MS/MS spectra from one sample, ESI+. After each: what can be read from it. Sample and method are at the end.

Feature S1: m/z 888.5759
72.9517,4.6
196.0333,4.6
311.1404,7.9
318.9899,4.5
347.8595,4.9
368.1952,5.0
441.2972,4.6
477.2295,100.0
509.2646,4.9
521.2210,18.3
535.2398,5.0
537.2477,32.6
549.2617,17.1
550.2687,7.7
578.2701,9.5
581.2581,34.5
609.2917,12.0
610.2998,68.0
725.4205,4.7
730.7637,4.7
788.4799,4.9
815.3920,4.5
No annotation. RT 24.4 min.

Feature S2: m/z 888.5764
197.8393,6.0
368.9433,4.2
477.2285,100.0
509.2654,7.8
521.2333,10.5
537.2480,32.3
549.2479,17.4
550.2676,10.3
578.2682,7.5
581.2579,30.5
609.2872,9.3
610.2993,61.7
Unknown. RT 24.4 min.

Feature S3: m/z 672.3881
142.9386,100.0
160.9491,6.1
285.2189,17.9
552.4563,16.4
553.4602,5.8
No annotation. RT 24.8 min.

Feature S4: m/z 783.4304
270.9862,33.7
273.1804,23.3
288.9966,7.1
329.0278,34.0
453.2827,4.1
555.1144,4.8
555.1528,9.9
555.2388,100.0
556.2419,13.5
Unassigned. RT 24.8 min.

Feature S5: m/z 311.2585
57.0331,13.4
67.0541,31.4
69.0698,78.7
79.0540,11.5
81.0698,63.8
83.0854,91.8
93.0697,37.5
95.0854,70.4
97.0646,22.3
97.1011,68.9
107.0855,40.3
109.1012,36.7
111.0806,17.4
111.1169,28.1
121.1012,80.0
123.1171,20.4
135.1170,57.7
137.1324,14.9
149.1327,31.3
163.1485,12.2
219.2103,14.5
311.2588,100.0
Composition C19H35O3+; not identified further. Estimated probability 1.00. RT 24.9 min.
Annotated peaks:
m/z 311.2588 C19H35O3+ (precursor)
m/z 219.2103 C16H27+
m/z 163.1485 C12H19+
m/z 149.1327 C11H17+
m/z 137.1324 C10H17+
m/z 135.1170 C10H15+
m/z 123.1171 C9H15+
m/z 121.1012 C9H13+
m/z 111.1169 C8H15+
m/z 111.0806 C7H11O+
m/z 109.1012 C8H13+
m/z 107.0855 C8H11+
m/z 97.1011 C7H13+
m/z 97.0646 C6H9O+
m/z 95.0854 C7H11+
m/z 93.0697 C7H9+
m/z 83.0854 C6H11+
m/z 81.0698 C6H9+
m/z 79.0540 C6H7+
m/z 69.0698 C5H9+
m/z 67.0541 C5H7+
m/z 57.0331 C3H5O+

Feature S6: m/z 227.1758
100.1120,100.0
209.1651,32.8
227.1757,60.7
Composition C12H23N2O2+; not identified further. Estimated probability 1.00. RT 25.0 min.
Annotated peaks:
m/z 227.1757 C12H23N2O2+ (precursor)
m/z 209.1651 C12H21N2O+
m/z 100.1120 C6H14N+

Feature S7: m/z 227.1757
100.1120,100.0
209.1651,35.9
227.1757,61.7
Composition C12H23N2O2+; not identified further. Estimated probability 1.00. RT 25.0 min.
Annotated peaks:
m/z 227.1757 C12H23N2O2+ (precursor)
m/z 209.1651 C12H21N2O+
m/z 100.1120 C6H14N+

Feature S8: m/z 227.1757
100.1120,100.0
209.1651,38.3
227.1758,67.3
Composition C12H23N2O2+; not identified further. Estimated probability 1.00. RT 25.1 min.
Annotated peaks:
m/z 227.1758 C12H23N2O2+ (precursor)
m/z 209.1651 C12H21N2O+
m/z 100.1120 C6H14N+

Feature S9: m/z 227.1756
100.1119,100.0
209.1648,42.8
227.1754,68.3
Composition C12H23N2O2+; not identified further. Estimated probability 1.00. RT 25.1 min.
Annotated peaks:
m/z 227.1754 C12H23N2O2+ (precursor)
m/z 209.1648 C12H21N2O+
m/z 100.1119 C6H14N+

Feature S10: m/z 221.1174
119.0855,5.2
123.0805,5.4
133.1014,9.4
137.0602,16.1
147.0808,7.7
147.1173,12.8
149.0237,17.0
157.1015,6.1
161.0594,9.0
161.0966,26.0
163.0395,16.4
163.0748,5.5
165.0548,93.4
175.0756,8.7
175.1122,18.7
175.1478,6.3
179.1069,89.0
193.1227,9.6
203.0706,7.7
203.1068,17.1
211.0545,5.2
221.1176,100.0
Composition C13H17O3+; not identified further. Estimated probability 1.00. RT 25.2 min.
Annotated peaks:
m/z 221.1176 C13H17O3+ (precursor)
m/z 203.1068 C13H15O2+
m/z 193.1227 C12H17O2+
m/z 179.1069 C11H15O2+
m/z 175.1122 C12H15O+
m/z 175.0756 C11H11O2+
m/z 165.0548 C9H9O3+
m/z 163.0748 C10H11O2+
m/z 163.0395 C9H7O3+
m/z 161.0966 C11H13O+
m/z 161.0594 C10H9O2+
m/z 157.1015 C12H13+
m/z 149.0237 C8H5O3+
m/z 147.1173 C11H15+
m/z 147.0808 C10H11O+
m/z 137.0602 C8H9O2+
m/z 133.1014 C10H13+
m/z 123.0805 C8H11O+
m/z 119.0855 C9H11+

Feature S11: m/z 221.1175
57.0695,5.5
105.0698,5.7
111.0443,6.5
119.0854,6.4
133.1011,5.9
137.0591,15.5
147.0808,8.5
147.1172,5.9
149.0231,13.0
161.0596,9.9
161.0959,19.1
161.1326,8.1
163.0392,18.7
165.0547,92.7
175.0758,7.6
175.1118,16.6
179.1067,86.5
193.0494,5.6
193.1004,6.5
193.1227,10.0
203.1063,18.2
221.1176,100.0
Composition C13H17O3+; not identified further. Estimated probability 1.00. RT 25.2 min.
Annotated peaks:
m/z 221.1176 C13H17O3+ (precursor)
m/z 203.1063 C13H15O2+
m/z 193.1227 C12H17O2+
m/z 179.1067 C11H15O2+
m/z 175.1118 C12H15O+
m/z 175.0758 C11H11O2+
m/z 165.0547 C9H9O3+
m/z 163.0392 C9H7O3+
m/z 161.0959 C11H13O+
m/z 161.0596 C10H9O2+
m/z 149.0231 C8H5O3+
m/z 147.1172 C11H15+
m/z 147.0808 C10H11O+
m/z 137.0591 C8H9O2+
m/z 133.1011 C10H13+
m/z 119.0854 C9H11+
m/z 111.0443 C6H7O2+
m/z 105.0698 C8H9+
m/z 57.0695 C4H9+

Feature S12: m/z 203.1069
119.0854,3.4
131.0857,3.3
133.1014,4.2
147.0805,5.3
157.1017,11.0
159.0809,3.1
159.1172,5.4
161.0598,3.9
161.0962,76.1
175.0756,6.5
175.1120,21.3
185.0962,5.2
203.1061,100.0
Composition C13H15O2+; not identified further. Estimated probability 1.00. RT 25.2 min.
Annotated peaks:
m/z 203.1061 C13H15O2+ (precursor)
m/z 185.0962 C13H13O+
m/z 175.1120 C12H15O+
m/z 175.0756 C11H11O2+
m/z 161.0962 C11H13O+
m/z 161.0598 C10H9O2+
m/z 159.1172 C12H15+
m/z 159.0809 C11H11O+
m/z 157.1017 C12H13+
m/z 147.0805 C10H11O+
m/z 133.1014 C10H13+
m/z 131.0857 C10H11+
m/z 119.0854 C9H11+

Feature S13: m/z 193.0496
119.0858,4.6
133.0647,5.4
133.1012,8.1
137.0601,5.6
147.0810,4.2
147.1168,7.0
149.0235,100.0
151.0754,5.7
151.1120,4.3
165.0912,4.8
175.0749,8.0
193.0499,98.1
Composition C10H9O4+; not identified further. Estimated probability 0.98. RT 25.2 min.
Chance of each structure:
4-[(2-hydroxyethoxy)carbonyl]benzoic acid, O=C(O)c1ccc(C(=O)OCCO)cc1 as [M+H-H2O]+ 0.14
3,4-dihydro-2,5-benzodioxocine-1,6-dione, O=C1OCCOC(=O)c2ccccc21 as [M+H]+ 0.09
3,6-dioxabicyclo[6.3.1]dodeca-1(12),8,10-triene-2,7-dione, O=C1OCCOC(=O)c2cccc1c2 as [M+H]+ 0.07
3,6-dioxabicyclo[6.2.2]dodeca-1(10),8,11-triene-2,7-dione, O=C1OCCOC(=O)c2ccc1cc2 as [M+H]+ 0.05
other 0.65
Annotated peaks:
m/z 193.0499 C10H9O4+ (precursor)
m/z 149.0235 C8H5O3+
m/z 137.0601 C8H9O2+

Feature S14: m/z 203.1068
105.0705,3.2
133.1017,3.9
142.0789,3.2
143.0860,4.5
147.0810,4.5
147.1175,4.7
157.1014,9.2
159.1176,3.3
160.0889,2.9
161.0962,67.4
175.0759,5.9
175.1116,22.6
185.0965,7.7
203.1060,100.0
Composition C13H15O2+; not identified further. Estimated probability 1.00. RT 25.2 min.
Annotated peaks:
m/z 203.1060 C13H15O2+ (precursor)
m/z 185.0965 C13H13O+
m/z 175.1116 C12H15O+
m/z 175.0759 C11H11O2+
m/z 161.0962 C11H13O+
m/z 159.1176 C12H15+
m/z 157.1014 C12H13+
m/z 147.1175 C11H15+
m/z 147.0810 C10H11O+
m/z 143.0860 C11H11+
m/z 133.1017 C10H13+
m/z 105.0705 C8H9+

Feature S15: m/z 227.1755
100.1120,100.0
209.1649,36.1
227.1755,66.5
Composition C12H23N2O2+; not identified further. Estimated probability 1.00. RT 25.3 min.
Annotated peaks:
m/z 227.1755 C12H23N2O2+ (precursor)
m/z 209.1649 C12H21N2O+
m/z 100.1120 C6H14N+

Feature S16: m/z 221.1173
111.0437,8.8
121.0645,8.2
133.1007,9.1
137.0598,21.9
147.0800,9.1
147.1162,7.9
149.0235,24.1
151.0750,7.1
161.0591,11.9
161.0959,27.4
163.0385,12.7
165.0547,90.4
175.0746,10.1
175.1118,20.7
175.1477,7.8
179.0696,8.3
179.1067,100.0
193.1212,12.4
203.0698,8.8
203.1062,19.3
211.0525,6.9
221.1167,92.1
Composition C13H17O3+; not identified further. Estimated probability 1.00. RT 25.3 min.
Annotated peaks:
m/z 221.1167 C13H17O3+ (precursor)
m/z 203.1062 C13H15O2+
m/z 179.1067 C11H15O2+
m/z 179.0696 C10H11O3+
m/z 175.1118 C12H15O+
m/z 175.0746 C11H11O2+
m/z 165.0547 C9H9O3+
m/z 163.0385 C9H7O3+
m/z 161.0959 C11H13O+
m/z 161.0591 C10H9O2+
m/z 151.0750 C9H11O2+
m/z 149.0235 C8H5O3+
m/z 147.1162 C11H15+
m/z 147.0800 C10H11O+
m/z 137.0598 C8H9O2+
m/z 133.1007 C10H13+
m/z 121.0645 C8H9O+
m/z 111.0437 C6H7O2+

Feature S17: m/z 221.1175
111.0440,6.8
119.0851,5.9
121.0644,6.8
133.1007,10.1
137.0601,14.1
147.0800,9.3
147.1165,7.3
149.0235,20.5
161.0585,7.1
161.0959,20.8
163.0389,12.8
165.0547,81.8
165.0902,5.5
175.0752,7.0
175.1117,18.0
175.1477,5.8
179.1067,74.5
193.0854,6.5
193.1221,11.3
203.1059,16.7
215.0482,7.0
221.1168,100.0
Composition C13H17O3+; not identified further. Estimated probability 1.00. RT 25.3 min.
Annotated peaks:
m/z 221.1168 C13H17O3+ (precursor)
m/z 203.1059 C13H15O2+
m/z 193.1221 C12H17O2+
m/z 193.0854 C11H13O3+
m/z 179.1067 C11H15O2+
m/z 175.1117 C12H15O+
m/z 175.0752 C11H11O2+
m/z 165.0902 C10H13O2+
m/z 165.0547 C9H9O3+
m/z 163.0389 C9H7O3+
m/z 161.0959 C11H13O+
m/z 149.0235 C8H5O3+
m/z 147.1165 C11H15+
m/z 147.0800 C10H11O+
m/z 137.0601 C8H9O2+
m/z 133.1007 C10H13+
m/z 121.0644 C8H9O+
m/z 119.0851 C9H11+
m/z 111.0440 C6H7O2+

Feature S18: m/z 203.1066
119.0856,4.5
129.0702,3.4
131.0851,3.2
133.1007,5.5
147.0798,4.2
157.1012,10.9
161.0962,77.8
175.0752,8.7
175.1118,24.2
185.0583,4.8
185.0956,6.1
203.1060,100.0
Composition C13H15O2+; not identified further. Estimated probability 1.00. RT 25.4 min.
Annotated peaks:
m/z 203.1060 C13H15O2+ (precursor)
m/z 185.0956 C13H13O+
m/z 175.1118 C12H15O+
m/z 175.0752 C11H11O2+
m/z 161.0962 C11H13O+
m/z 157.1012 C12H13+
m/z 147.0798 C10H11O+
m/z 133.1007 C10H13+
m/z 131.0851 C10H11+
m/z 129.0702 C10H9+
m/z 119.0856 C9H11+

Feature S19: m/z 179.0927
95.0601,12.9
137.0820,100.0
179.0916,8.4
Composition C8H11N4O+; not identified further. Estimated probability 1.00. RT 25.5 min.
Annotated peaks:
m/z 179.0916 C8H11N4O+ (precursor)
m/z 137.0820 C6H9N4+
m/z 95.0601 C5H7N2+

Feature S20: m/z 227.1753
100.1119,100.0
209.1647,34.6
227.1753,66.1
Composition C12H23N2O2+; not identified further. Estimated probability 1.00. RT 25.5 min.
Annotated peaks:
m/z 227.1753 C12H23N2O2+ (precursor)
m/z 209.1647 C12H21N2O+
m/z 100.1119 C6H14N+

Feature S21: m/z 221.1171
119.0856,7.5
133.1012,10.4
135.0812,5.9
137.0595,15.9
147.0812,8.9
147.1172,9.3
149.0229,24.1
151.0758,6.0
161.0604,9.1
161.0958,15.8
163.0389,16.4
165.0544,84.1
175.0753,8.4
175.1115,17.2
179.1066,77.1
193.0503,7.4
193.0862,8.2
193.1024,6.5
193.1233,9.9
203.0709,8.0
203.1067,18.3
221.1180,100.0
Composition C13H17O3+; not identified further. Estimated probability 1.00. RT 25.5 min.
Annotated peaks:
m/z 221.1180 C13H17O3+ (precursor)
m/z 203.1067 C13H15O2+
m/z 193.0862 C11H13O3+
m/z 179.1066 C11H15O2+
m/z 175.1115 C12H15O+
m/z 175.0753 C11H11O2+
m/z 165.0544 C9H9O3+
m/z 163.0389 C9H7O3+
m/z 161.0958 C11H13O+
m/z 161.0604 C10H9O2+
m/z 151.0758 C9H11O2+
m/z 149.0229 C8H5O3+
m/z 147.1172 C11H15+
m/z 147.0812 C10H11O+
m/z 137.0595 C8H9O2+
m/z 135.0812 C9H11O+
m/z 133.1012 C10H13+
m/z 119.0856 C9H11+

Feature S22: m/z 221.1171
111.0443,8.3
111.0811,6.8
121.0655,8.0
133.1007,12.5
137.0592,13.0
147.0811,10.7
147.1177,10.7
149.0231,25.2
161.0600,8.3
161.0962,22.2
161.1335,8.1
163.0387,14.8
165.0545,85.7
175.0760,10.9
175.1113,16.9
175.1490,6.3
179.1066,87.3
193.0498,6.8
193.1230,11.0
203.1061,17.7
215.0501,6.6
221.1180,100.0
Composition C13H17O3+; not identified further. Estimated probability 1.00. RT 25.5 min.
Annotated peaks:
m/z 221.1180 C13H17O3+ (precursor)
m/z 203.1061 C13H15O2+
m/z 193.1230 C12H17O2+
m/z 179.1066 C11H15O2+
m/z 175.1113 C12H15O+
m/z 175.0760 C11H11O2+
m/z 165.0545 C9H9O3+
m/z 163.0387 C9H7O3+
m/z 161.0962 C11H13O+
m/z 161.0600 C10H9O2+
m/z 149.0231 C8H5O3+
m/z 147.1177 C11H15+
m/z 147.0811 C10H11O+
m/z 137.0592 C8H9O2+
m/z 133.1007 C10H13+
m/z 121.0655 C8H9O+
m/z 111.0811 C7H11O+
m/z 111.0443 C6H7O2+

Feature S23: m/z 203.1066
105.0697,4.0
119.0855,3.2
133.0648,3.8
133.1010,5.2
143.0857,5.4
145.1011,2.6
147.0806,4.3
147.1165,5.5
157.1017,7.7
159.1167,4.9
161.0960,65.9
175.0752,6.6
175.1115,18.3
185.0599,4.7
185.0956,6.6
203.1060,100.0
Composition C13H15O2+; not identified further. Estimated probability 1.00. RT 25.5 min.
Annotated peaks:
m/z 203.1060 C13H15O2+ (precursor)
m/z 185.0956 C13H13O+
m/z 175.1115 C12H15O+
m/z 175.0752 C11H11O2+
m/z 161.0960 C11H13O+
m/z 159.1167 C12H15+
m/z 157.1017 C12H13+
m/z 147.1165 C11H15+
m/z 147.0806 C10H11O+
m/z 145.1011 C11H13+
m/z 143.0857 C11H11+
m/z 133.1010 C10H13+
m/z 133.0648 C9H9O+
m/z 119.0855 C9H11+
m/z 105.0697 C8H9+

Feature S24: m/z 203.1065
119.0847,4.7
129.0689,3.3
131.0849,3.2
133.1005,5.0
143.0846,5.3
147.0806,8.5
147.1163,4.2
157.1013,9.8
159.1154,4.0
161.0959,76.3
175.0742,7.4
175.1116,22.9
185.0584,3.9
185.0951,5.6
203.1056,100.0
Composition C13H15O2+; not identified further. Estimated probability 1.00. RT 25.5 min.
Annotated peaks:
m/z 203.1056 C13H15O2+ (precursor)
m/z 185.0951 C13H13O+
m/z 175.1116 C12H15O+
m/z 161.0959 C11H13O+
m/z 157.1013 C12H13+
m/z 147.1163 C11H15+
m/z 147.0806 C10H11O+
m/z 143.0846 C11H11+
m/z 133.1005 C10H13+
m/z 131.0849 C10H11+
m/z 129.0689 C10H9+
m/z 119.0847 C9H11+

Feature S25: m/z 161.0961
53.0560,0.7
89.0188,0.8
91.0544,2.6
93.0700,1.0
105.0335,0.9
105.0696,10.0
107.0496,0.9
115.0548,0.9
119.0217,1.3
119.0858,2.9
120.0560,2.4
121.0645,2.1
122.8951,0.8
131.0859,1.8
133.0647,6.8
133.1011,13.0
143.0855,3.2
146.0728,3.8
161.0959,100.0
Composition C11H13O+; not identified further. Estimated probability 1.00. RT 25.6 min.
Annotated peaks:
m/z 161.0959 C11H13O+ (precursor)
m/z 146.0728 C10H10O+•
m/z 143.0855 C11H11+
m/z 133.1011 C10H13+
m/z 133.0647 C9H9O+
m/z 131.0859 C10H11+
m/z 121.0645 C8H9O+
m/z 120.0560 C8H8O+•
m/z 119.0858 C9H11+
m/z 115.0548 C9H7+
m/z 107.0496 C7H7O+
m/z 105.0696 C8H9+
m/z 105.0335 C7H5O+
m/z 93.0700 C7H9+
m/z 91.0544 C7H7+

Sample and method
Source given for the study: environmental samples
Acquired on: Q Exactive
Preparation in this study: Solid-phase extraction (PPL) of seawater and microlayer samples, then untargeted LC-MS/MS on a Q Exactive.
Material: total organic matter
Extract: solid-phase extraction (PPL)
Setting: seaspray mesocosm
Title: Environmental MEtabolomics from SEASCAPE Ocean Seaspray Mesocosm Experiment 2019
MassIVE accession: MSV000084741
